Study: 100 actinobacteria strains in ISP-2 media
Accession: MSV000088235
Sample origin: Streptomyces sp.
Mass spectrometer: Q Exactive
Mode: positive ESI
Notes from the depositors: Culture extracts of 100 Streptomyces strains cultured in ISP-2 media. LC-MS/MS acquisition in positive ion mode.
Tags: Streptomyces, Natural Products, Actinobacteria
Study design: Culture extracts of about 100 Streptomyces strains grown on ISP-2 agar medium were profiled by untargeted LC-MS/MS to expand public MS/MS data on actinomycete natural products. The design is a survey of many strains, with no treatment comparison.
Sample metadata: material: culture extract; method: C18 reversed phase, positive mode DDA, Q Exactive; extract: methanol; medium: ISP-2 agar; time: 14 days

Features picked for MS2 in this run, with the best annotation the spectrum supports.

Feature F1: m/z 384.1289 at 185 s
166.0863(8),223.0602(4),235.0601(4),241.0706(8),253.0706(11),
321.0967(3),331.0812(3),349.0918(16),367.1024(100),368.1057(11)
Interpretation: C17H22NO9+; most likely C17H18O9 as [M+NH4]+. No structure assigned. (p = 0.96).
Peaks:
166.0863 C9H12NO2+
223.0602 C11H11O5+
241.0706 C11H13O6+
253.0706 C12H13O6+
349.0918 C17H17O8+ (loss of H2O + NH3)
367.1024 C17H19O9+ (loss of NH3)

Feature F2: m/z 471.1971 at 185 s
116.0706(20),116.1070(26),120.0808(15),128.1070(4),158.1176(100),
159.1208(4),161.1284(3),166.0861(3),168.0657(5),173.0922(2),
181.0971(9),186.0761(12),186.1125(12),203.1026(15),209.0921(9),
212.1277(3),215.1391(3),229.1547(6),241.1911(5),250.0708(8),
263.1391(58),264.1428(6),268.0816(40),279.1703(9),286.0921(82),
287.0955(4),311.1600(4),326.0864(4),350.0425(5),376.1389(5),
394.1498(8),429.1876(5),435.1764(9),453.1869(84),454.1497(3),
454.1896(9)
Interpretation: Level 4: C21H30N2O10 | [M+H]+.
Peaks:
116.0706 C5H10NO2+
116.1070 C6H14NO+
120.0808 C8H10N+
158.1176 C8H16NO2+
168.0657 C8H10NO3+
181.0971 C9H13N2O2+
186.0761 C8H12NO4+
186.1125 C9H16NO3+
203.1026 C8H15N2O4+
209.0921 C10H13N2O3+
229.1547 C11H21N2O3+
241.1911 C13H25N2O2+
250.0708 C12H12NO5+
263.1391 C14H19N2O3+
268.0816 C12H14NO6+
279.1703 C15H23N2O3+
286.0921 C12H16NO7+
311.1600 C15H23N2O5+
376.1389 C19H22NO7+ (loss of C2H9NO3)
394.1498 C19H24NO8+ (loss of C2H7NO2)
429.1876 C19H29N2O9+ (loss of C2H2O)
435.1764 C21H27N2O8+ (loss of 2 H2O)
453.1869 C21H29N2O9+ (loss of H2O)

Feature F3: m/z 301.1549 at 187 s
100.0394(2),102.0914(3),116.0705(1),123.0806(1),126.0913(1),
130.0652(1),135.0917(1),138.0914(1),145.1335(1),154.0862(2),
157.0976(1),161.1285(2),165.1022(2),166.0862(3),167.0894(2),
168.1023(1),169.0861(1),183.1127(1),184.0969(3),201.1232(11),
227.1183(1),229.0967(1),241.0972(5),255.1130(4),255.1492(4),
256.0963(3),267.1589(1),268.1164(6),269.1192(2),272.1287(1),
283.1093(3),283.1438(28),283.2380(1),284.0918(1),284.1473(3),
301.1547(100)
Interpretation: The ion is C17H21N2O3+. (p = 0.99).
Peaks:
100.0394 C4H6NO2+
102.0914 C5H12NO+
130.0652 C9H8N+
135.0917 C8H11N2+
138.0914 C8H12NO+
154.0862 C8H12NO2+
165.1022 C9H13N2O+
166.0862 C9H12NO2+
169.0861 C9H13O3+
184.0969 C9H14NO3+
201.1232 C9H17N2O3+
241.0972 C14H13N2O2+ (loss of C3H8O)
255.1130 C15H15N2O2+ (loss of C2H6O)
255.1492 C16H19N2O+ (loss of CH2O2)
256.0963 C15H14NO3+ (loss of C2H7N)
272.1287 C16H18NO3+ (loss of CH3N)
283.1438 C17H19N2O2+ (loss of H2O)
301.1547 precursor
